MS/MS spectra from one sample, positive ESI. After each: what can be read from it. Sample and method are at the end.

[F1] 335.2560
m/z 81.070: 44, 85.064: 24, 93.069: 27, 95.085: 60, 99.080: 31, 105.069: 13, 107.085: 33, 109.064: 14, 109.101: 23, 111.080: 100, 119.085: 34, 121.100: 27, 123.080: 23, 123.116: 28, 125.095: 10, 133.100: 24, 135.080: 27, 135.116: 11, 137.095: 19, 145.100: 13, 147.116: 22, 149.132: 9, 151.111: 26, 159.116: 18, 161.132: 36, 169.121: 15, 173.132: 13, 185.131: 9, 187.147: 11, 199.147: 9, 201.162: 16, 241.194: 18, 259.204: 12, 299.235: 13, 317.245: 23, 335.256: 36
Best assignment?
Ion formula C21H35O3+; adduct and structure open. Possibly formed in the source. RT 597 s.

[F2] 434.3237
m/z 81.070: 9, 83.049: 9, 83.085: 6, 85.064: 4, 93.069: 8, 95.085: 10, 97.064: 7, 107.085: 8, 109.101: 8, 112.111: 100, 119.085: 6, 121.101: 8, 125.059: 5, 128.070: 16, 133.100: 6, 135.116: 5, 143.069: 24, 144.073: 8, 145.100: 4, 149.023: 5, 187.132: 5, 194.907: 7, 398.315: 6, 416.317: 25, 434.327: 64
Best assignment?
Unassigned. RT 597 s.

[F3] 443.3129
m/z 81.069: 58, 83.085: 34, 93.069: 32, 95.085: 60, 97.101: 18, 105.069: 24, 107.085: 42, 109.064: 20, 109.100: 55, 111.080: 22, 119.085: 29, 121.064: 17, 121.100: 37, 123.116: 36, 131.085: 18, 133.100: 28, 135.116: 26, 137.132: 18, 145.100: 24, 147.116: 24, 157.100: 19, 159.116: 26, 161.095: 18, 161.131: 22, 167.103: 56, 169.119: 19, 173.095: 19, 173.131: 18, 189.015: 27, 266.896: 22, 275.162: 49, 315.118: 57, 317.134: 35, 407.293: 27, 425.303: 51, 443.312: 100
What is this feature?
Ion formula C28H43O4+; adduct and structure open. RT 599 s.

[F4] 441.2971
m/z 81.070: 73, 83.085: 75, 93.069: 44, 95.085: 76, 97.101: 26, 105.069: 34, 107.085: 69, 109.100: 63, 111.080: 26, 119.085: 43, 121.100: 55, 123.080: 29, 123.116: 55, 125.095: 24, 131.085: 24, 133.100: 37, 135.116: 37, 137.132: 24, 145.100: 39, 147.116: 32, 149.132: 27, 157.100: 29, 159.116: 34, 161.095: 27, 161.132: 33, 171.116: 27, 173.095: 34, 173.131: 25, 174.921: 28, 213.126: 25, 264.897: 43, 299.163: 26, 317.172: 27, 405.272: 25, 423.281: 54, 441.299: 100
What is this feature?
Ion formula C28H41O4+; adduct and structure open. RT 599 s.

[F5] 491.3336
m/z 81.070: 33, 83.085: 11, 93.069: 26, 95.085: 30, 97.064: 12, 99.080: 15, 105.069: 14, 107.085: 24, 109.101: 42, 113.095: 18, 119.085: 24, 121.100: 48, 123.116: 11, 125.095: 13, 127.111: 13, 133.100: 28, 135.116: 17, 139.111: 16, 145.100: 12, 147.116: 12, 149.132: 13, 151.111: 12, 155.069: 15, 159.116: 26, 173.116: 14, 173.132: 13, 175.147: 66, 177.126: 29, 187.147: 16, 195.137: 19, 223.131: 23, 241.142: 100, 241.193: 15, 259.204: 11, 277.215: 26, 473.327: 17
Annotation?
Ion formula C29H47O6+; adduct and structure open. RT 600 s.

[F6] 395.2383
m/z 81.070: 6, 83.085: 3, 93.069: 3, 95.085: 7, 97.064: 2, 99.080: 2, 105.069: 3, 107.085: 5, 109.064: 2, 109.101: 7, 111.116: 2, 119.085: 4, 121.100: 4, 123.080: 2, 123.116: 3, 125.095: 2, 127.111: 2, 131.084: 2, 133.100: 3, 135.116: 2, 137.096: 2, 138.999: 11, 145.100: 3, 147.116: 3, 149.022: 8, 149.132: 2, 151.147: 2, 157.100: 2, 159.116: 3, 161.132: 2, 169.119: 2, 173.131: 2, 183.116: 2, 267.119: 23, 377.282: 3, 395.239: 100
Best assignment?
C20H36NaO6+; most likely C20H36O6 as [M+Na]+. No structure assigned. Class: Fatty Acyls. RT 602 s.
Chance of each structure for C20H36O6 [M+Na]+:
- bis(8-hydroxyoctyl) (Z)-but-2-enedioate, O=C(C=CC(=O)OCCCCCCCCO)OCCCCCCCCO, p=11%
- something else, p=89%

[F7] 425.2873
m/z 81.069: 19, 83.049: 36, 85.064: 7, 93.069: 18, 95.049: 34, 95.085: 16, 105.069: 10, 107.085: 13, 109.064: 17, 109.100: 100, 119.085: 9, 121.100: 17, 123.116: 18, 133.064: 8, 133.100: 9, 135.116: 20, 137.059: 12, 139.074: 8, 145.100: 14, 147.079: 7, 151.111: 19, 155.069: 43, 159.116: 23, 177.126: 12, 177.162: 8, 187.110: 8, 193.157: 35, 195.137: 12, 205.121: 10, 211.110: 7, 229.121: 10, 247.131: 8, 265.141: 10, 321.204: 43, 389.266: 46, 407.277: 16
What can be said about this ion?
Ion formula C24H41O6+; adduct and structure open. RT 604 s.

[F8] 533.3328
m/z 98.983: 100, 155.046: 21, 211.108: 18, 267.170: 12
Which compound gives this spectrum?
Ion formula C24H55O8P2+; adduct and structure open. Class: Organic phosphoric acids and derivatives. RT 606 s.
Chance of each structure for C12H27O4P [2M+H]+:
- Tributyl phosphate, CCCCOP(=O)(OCCCC)OCCCC, p=30%
- Triisobutyl phosphate, CC(C)COP(=O)(OCC(C)C)OCC(C)C, p=9%
- something else, p=61%

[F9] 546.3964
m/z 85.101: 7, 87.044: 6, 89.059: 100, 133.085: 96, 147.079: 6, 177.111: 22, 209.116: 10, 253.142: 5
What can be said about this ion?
C29H56NO8+; most likely C29H52O8 as [M+NH4]+. No structure assigned. Class: Benzene and substituted derivatives. RT 609 s.
Chance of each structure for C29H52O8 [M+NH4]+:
- CCCCCCC(C)(C)c1ccc(OCCOCCOCCOCCOCCOCCOCCO)cc1, p=31%
- CCCCCCCCCc1ccc(OCCOCCOCCOCCOCCOCCOCCO)cc1, p=23%
- something else, p=46%

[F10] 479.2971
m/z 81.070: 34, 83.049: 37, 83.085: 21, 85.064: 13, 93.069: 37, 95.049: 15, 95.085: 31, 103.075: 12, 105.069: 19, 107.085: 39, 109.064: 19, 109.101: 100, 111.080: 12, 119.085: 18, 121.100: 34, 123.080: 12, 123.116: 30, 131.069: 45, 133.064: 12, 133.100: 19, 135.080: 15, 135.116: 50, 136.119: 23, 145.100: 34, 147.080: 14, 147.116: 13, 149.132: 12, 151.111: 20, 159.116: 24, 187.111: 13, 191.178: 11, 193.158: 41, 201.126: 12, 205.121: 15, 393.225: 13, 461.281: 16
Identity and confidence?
Ion formula C27H43O7+; adduct and structure open. RT 610 s.

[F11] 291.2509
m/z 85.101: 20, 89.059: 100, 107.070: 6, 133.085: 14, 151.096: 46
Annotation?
C16H35O4+; most likely C16H34O4 as [M+H]+. No structure assigned. Class: Organooxygen compounds. RT 610 s.
Chance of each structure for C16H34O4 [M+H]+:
- 2-[2-(2-decoxyethoxy)ethoxy]ethanol, CCCCCCCCCCOCCOCCOCCO, p=30%
- 2-[2-[2-(8-methylnonoxy)ethoxy]ethoxy]ethanol, CC(C)CCCCCCCOCCOCCOCCO, p=16%
- 2-[2-[2-(7-methylnonoxy)ethoxy]ethoxy]ethanol, CCC(C)CCCCCCOCCOCCOCCO, p=6%
- 2-[2-[2-(3-methylnonoxy)ethoxy]ethoxy]ethanol, CCCCCCC(C)CCOCCOCCOCCO, p=6%
- something else, p=42%

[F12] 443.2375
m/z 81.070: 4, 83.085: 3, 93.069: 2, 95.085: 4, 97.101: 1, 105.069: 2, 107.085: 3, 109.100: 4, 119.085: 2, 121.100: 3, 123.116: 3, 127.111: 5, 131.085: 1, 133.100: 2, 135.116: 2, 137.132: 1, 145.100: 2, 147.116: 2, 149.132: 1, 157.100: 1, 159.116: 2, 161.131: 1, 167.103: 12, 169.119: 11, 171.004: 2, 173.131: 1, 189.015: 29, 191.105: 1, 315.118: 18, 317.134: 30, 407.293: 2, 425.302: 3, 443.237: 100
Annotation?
C24H36NaO6+; most likely C24H36O6 as [M+Na]+. No structure assigned. RT 611 s.

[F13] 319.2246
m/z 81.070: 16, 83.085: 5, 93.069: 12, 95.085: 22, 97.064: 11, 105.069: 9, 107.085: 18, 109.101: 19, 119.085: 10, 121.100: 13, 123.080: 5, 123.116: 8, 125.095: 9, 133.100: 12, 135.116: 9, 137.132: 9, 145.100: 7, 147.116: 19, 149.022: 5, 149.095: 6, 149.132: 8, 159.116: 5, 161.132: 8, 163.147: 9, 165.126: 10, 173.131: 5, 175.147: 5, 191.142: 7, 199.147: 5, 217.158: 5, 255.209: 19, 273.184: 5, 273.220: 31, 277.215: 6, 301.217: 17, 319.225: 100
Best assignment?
Ion formula C20H31O3+; adduct and structure open. Class: Prenol lipids. RT 612 s.

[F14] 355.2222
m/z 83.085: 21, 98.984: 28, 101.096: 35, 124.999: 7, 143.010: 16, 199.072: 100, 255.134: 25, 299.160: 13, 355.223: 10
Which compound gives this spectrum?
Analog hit: Bis(2-butoxyethyl) hydrogen phosphate | CCCCOCCOP(=O)(O)OCCOCCCC | [M+H]+ | delta +56.0626 | +C4H8. Ion C16H36O6P+, neutral C16H35O6P. The scaffold is a hypothesis. RT 613 s.

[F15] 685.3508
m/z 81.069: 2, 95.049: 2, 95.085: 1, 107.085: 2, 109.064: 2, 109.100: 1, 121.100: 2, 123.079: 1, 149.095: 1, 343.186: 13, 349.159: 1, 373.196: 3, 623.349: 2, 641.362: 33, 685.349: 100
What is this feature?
C36H54NaO11+; most likely C36H54O11 as [M+Na]+. No structure assigned. RT 614 s.

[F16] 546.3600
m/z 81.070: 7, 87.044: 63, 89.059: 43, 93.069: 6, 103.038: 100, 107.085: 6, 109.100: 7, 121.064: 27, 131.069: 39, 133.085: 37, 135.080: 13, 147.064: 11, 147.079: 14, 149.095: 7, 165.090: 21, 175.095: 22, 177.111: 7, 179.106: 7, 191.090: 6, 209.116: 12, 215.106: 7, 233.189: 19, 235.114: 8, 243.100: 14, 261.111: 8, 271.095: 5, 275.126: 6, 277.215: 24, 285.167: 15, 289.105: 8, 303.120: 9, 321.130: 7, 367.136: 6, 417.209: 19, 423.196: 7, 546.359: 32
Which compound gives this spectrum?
C28H52NO9+; most likely C28H48O9 as [M+NH4]+. No structure assigned. RT 617 s.
Chance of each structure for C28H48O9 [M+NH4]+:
- CC(C)(C)CC(C)(C)c1ccc(OCCOCCOCCOCCOCCOCCOCC(=O)O)cc1 (in silico), p=22%
- CCCCCCCCc1ccc(OCCOCCOCCOCCOCCOCCOCC(=O)O)cc1, p=6%
- something else, p=72%

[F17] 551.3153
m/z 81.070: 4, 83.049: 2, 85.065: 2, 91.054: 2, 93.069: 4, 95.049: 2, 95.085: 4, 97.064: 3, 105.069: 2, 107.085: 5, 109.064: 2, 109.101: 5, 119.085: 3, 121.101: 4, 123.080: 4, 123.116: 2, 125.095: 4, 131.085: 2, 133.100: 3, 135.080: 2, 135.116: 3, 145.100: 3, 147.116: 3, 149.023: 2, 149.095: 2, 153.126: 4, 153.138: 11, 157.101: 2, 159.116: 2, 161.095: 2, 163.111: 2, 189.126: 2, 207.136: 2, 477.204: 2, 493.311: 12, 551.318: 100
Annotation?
C28H48NaO9+; most likely C28H48O9 as [M+Na]+. No structure assigned. This ion alone may not settle the call. RT 617 s.

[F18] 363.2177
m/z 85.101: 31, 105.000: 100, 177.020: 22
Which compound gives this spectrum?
C18H35O5S+; most likely C18H34O5S as [M+H]+. No structure assigned. Class: Carboxylic acids and derivatives. RT 618 s.
Chance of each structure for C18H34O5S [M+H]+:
- CCCCCCCCCCCCOC(=O)CCS(=O)CCC(=O)O (in silico), p=12%
- something else, p=88%

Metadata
Source given for the study: environmental samples
Acquired on: Q Exactive
Preparation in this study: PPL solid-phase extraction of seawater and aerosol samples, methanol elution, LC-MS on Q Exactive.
Sample: extract: PPL solid-phase extraction, methanol elution; time: bloom 2B
Dataset: IIN - MART2018 Sea Spray Aerosol
MassIVE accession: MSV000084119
